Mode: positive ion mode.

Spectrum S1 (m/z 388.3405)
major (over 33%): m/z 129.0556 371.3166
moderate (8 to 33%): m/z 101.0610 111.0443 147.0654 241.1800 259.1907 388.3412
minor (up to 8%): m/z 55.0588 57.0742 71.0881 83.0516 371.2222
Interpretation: Composition C22H46NO4+; not identified further. Class: Fatty Acyls. RT 200 s.
Peaks: 111.0443: C6H7O2+ | 129.0556: C6H9O3+ | 147.0654: C6H11O4+ | 259.1907: C14H27O4+ | 371.3166: C22H43O4+ | 388.3412: C22H46NO4+ precursor

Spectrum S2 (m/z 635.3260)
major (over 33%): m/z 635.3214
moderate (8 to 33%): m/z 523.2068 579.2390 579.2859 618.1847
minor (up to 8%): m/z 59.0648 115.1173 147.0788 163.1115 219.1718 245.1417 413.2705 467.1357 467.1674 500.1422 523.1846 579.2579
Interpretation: Not annotated. RT 225 s.

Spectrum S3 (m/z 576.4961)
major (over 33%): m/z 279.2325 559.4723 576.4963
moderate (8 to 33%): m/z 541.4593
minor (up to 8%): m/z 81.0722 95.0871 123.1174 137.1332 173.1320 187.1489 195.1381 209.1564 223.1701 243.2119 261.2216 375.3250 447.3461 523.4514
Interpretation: Ion C36H66NO4+, likely [M+NH4]+ of C36H62O4; structure open. Class: Fatty Acyls. RT 240 s.
Peaks: 279.2325: C18H31O2+ | 447.3461: C28H47O4+ | 523.4514: C36H59O2+ | 559.4723: C36H63O4+ | 576.4963: C36H66NO4+ precursor

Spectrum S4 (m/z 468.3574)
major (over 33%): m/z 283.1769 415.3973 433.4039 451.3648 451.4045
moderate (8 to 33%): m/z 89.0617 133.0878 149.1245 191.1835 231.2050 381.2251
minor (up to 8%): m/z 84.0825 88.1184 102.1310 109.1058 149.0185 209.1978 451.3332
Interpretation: No confident match or formula. RT 224 s.

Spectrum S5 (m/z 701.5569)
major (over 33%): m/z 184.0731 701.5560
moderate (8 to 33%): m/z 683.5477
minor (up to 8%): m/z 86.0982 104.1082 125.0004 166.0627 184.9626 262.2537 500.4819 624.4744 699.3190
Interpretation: Level 3: SM 34:2;O2 | C39H77N2O6P | [M+H]+. RT 311 s.
Peaks: 125.0004: C2H6O4P+ | 184.0731: C5H15NO4P+ | 683.5477: C39H76N2O5P+ | 701.5560: C39H78N2O6P+ precursor

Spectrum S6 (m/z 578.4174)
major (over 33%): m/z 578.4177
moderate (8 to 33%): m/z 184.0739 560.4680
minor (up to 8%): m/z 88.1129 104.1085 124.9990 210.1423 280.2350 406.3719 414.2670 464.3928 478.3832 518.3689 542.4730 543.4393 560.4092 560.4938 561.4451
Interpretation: Lipid: LPC 22:1 (C30H60NO7P, [M+H]+). RT 201 s.
Peaks: 88.1129: C5H14N+ | 184.0739: C5H15NO4P+ | 560.4092: C30H59NO6P+ | 578.4177: C30H61NO7P+ precursor

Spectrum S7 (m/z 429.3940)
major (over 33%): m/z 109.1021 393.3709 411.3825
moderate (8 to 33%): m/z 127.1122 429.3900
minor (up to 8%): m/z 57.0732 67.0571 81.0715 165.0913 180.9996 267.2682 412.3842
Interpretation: Ion C26H53O4+, likely [M+H]+ of C26H52O4; structure open. Class: Fatty Acyls. RT 273 s.
Peaks: 109.1021: C8H13+ | 127.1122: C8H15O+ | 267.2682: C18H35O+ | 411.3825: C26H51O3+ | 429.3900: C26H53O4+ precursor

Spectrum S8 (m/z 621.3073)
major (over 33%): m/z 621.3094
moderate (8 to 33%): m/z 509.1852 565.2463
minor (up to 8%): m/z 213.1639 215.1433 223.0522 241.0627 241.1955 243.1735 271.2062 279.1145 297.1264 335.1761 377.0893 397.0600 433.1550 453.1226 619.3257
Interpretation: Ion C33H51O7P2+, likely [M+H]+ of C33H50O7P2; structure open. Class: Benzene and substituted derivatives. RT 288 s.
Structure candidates for C33H50O7P2 [M+H]+, most likely first: CC(C)(C)c1ccc(OP2OCC3(CO2)COP(=O)(Oc2ccc(C(C)(C)C)cc2C(C)(C)C)OC3)c(C(C)(C)C)c1: 0.30 | CC(C)(C)c1ccc(OP2(=O)OCC3(CO2)COP(=O)(c2ccc(C(C)(C)C)cc2C(C)(C)C)OC3)c(C(C)(C)C)c1 (in silico): 0.04 | other: 0.66
Peaks: 215.1433: C15H19O+ | 223.0522: C11H12O3P+ | 271.2062: C19H27O+ | 279.1145: C15H20O3P+ | 397.0600: C17H19O7P2+ | 433.1550: C19H31O7P2+ | 453.1226: C21H27O7P2+ | 509.1852: C25H35O7P2+ | 565.2463: C29H43O7P2+ | 621.3094: C33H51O7P2+ precursor

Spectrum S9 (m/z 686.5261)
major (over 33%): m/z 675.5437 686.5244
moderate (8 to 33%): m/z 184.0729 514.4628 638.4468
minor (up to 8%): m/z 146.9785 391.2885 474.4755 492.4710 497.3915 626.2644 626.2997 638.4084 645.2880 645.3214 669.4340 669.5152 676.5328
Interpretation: Unassigned. RT 305 s.

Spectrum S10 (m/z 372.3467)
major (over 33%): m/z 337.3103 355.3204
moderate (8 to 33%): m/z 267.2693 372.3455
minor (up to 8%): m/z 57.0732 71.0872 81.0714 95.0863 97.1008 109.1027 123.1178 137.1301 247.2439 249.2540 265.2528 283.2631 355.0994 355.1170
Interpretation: Ion C22H46NO3+, likely [M+NH4]+ of C22H42O3; structure open. RT 280 s.
Peaks: 267.2693: C18H35O+ | 337.3103: C22H41O2+ | 355.3204: C22H43O3+ | 372.3455: C22H46NO3+ precursor

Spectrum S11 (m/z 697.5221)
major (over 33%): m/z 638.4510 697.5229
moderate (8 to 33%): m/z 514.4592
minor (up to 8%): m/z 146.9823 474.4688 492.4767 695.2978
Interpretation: Lipid SM 32:1;O2 (C37H75N2O6P, [M+Na]+); chains and positions are not fixed. RT 301 s.
Peaks: 514.4592: C32H61NNaO2+ | 638.4510: C34H66NNaO6P+ | 697.5229: C37H75N2NaO6P+ precursor

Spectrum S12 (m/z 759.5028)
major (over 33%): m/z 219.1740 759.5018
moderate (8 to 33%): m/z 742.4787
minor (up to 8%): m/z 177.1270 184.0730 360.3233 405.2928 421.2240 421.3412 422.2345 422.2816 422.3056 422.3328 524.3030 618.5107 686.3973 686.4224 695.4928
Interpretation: Not annotated. RT 266 s.

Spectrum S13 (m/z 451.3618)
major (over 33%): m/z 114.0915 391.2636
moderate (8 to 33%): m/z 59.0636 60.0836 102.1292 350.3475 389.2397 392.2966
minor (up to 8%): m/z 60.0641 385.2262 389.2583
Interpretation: No confident match or formula. RT 268 s.

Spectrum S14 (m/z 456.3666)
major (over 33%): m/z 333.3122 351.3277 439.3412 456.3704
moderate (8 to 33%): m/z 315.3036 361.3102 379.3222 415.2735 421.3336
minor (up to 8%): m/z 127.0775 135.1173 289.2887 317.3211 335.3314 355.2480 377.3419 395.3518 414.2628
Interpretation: Ion C26H50NO5+, likely [M+NH4]+ of C26H46O5; structure open. RT 239 s.
Structure candidates for C26H46O5 [M+NH4]+, most likely first: CCCCCCCCCCCCCCCCCC=C1CC(CO)(COC(C)=O)OC1=O: 0.46 | other: 0.54
Peaks: 315.3036: C23H39+ | 317.3211: C23H41+ | 335.3314: C23H43O+ | 351.3277: C23H43O2+ | 361.3102: C24H41O2+ | 379.3222: C24H43O3+ | 395.3518: C25H47O3+ | 421.3336: C26H45O4+ | 439.3412: C26H47O5+ | 456.3704: C26H50NO5+ precursor

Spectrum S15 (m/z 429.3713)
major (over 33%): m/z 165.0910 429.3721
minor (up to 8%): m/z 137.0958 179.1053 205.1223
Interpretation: Composition C29H49O2+; not identified further. RT 290 s.
Peaks: 165.0910: C10H13O2+ | 205.1223: C13H17O2+ | 429.3721: C29H49O2+ precursor

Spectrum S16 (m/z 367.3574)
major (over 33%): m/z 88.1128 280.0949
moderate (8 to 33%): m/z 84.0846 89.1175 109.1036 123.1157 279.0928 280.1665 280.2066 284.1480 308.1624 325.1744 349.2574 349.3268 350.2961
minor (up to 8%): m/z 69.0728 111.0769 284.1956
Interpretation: No confident match or formula. RT 211 s.

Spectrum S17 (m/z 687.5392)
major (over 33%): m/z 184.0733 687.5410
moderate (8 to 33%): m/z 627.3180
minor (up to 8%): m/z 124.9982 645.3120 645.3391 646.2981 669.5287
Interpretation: Level 3: SM 33:2;O2 | C38H75N2O6P | [M+H]+. Sum composition; the individual chains are not resolved. RT 294 s.
Peaks: 184.0733: C5H15NO4P+ | 687.5410: C38H76N2O6P+ precursor

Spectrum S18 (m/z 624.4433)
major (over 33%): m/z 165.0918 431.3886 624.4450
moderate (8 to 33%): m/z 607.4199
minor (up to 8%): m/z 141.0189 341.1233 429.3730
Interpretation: Ion C35H62NO8+, likely [M+NH4]+ of C35H58O8; structure open. Class: Prenol lipids. RT 195 s.
Structure candidates for C35H58O8 [M+NH4]+, most likely first: Cc1c(C)c2c(c(C)c1OC1OC(C(=O)O)C(O)C(O)C1O)CCC(C)(CCCC(C)CCCC(C)CCCC(C)C)O2 (in silico): 0.23 | other: 0.77
Peaks: 165.0918: C10H13O2+ | 431.3886: C29H51O2+ | 607.4199: C35H59O8+ | 624.4450: C35H62NO8+ precursor

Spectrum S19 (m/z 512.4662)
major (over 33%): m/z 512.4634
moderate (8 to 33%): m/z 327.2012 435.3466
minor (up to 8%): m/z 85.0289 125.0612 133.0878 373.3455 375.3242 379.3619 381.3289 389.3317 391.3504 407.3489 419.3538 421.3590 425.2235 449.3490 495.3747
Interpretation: Not annotated. RT 296 s.

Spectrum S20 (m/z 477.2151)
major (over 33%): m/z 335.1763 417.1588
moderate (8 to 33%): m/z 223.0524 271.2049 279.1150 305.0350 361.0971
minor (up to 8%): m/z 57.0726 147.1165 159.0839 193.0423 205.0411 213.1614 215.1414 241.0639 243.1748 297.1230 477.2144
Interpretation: No annotation. RT 277 s.

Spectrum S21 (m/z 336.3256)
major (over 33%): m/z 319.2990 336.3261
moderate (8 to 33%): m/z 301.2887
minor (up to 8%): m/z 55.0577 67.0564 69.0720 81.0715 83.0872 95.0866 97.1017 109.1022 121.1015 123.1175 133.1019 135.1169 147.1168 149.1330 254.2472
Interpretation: Composition C22H42NO+; not identified further. RT 227 s.
Peaks: 95.0866: C7H11+ | 97.1017: C7H13+ | 109.1022: C8H13+ | 121.1015: C9H13+ | 123.1175: C9H15+ | 135.1169: C10H15+ | 149.1330: C11H17+ | 254.2472: C16H32NO+ | 301.2887: C22H37+ | 319.2990: C22H39O+ | 336.3261: C22H42NO+ precursor

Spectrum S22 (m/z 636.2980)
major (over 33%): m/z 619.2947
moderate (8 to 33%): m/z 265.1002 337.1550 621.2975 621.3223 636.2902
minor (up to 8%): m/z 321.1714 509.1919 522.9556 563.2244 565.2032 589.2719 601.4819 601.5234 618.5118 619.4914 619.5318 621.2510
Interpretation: Unassigned. RT 283 s.

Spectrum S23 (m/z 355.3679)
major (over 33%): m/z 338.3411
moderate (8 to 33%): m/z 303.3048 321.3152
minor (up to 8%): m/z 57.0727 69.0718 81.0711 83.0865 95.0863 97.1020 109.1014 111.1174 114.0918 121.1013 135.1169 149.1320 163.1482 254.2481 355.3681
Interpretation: Ion formula probably C22H47N2O+. RT 265 s.
Peaks: 135.1169: C10H15+ | 338.3411: C22H44NO+ | 355.3681: C22H47N2O+ precursor

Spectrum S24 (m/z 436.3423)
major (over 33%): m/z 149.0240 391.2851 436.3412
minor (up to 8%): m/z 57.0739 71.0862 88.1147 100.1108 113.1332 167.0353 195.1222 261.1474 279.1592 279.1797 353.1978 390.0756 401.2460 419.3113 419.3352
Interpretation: Ion C26H46NO4+, likely [M+NH4]+ of C26H42O4; structure open. Class: Benzene and substituted derivatives. RT 204 s.
Peaks: 71.0862: C5H11+ | 149.0240: C8H5O3+ | 279.1592: C16H23O4+ | 391.2851: C24H39O4+ | 436.3412: C26H46NO4+ precursor

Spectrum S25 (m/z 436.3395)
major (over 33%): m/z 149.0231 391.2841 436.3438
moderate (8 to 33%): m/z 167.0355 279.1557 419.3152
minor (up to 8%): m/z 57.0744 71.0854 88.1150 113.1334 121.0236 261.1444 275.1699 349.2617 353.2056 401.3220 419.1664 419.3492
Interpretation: Ion C26H46NO4+, likely [M+NH4]+ of C26H42O4; structure open. Class: Benzene and substituted derivatives. RT 303 s.
Peaks: 113.1334: C8H17+ | 149.0231: C8H5O3+ | 391.2841: C24H39O4+ | 419.3152: C26H43O4+ | 436.3438: C26H46NO4+ precursor

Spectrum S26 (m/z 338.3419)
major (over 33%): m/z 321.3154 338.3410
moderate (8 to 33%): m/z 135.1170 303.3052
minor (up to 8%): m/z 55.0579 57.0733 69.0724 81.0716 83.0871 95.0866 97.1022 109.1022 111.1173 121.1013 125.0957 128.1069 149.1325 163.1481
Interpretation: Composition C22H44NO+; not identified further. Class: Fatty Acyls. RT 264 s.
Peaks: 95.0866: C7H11+ | 97.1022: C7H13+ | 109.1022: C8H13+ | 111.1173: C8H15+ | 121.1013: C9H13+ | 125.0957: C8H13O+ | 128.1069: C7H14NO+ | 135.1170: C10H15+ | 149.1325: C11H17+ | 163.1481: C12H19+ | 303.3052: C22H39+ | 321.3154: C22H41O+ | 338.3410: C22H44NO+ precursor

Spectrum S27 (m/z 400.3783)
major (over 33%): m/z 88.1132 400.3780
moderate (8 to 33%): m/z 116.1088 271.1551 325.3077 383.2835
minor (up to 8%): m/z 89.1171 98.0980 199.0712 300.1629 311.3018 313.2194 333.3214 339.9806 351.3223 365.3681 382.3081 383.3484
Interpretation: Ion C24H50NO3+, likely [M+H]+ of C24H49NO3; structure open. Class: Fatty Acyls. RT 258 s.
Structure candidates for C24H49NO3 [M+H]+, most likely first: N,N-bis(3-hydroxypropyl)octadecanamide, CCCCCCCCCCCCCCCCCC(=O)N(CCCO)CCCO: 0.10 | N,N-bis(2-hydroxypropyl)octadecanamide, CCCCCCCCCCCCCCCCCC(=O)N(CC(C)O)CC(C)O: 0.04 | other: 0.86
Peaks: 88.1132: C5H14N+ | 400.3780: C24H50NO3+ precursor

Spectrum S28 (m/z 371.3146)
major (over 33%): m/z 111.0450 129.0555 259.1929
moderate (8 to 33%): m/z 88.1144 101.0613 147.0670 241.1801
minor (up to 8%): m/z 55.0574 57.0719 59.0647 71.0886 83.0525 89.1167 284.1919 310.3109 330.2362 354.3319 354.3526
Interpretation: Putatively Di(2-ethylhexyl) adipate (C22H42O4, [M+H]+): CCCCC(CC)COC(=O)CCCCC(=O)OCC(CC)CCCC. Compound class: Fatty Acyls. RT 200 s.
Peaks: 111.0450: C6H7O2+ | 129.0555: C6H9O3+ | 241.1801: C14H25O3+

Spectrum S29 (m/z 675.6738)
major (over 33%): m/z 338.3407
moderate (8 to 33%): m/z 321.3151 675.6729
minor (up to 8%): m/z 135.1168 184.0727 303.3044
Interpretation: Composition C44H87N2O2+; not identified further. Class: Fatty Acyls. RT 266 s.
Peaks: 303.3044: C22H39+ | 321.3151: C22H41O+ | 338.3407: C22H44NO+ | 675.6729: C44H87N2O2+ precursor

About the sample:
Source: Homo sapiens
Treatment: peak exercise
Method: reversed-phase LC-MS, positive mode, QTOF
Material: plasma
Clinical group: scleroderma, high risk, normal pulmonary pressures
Title: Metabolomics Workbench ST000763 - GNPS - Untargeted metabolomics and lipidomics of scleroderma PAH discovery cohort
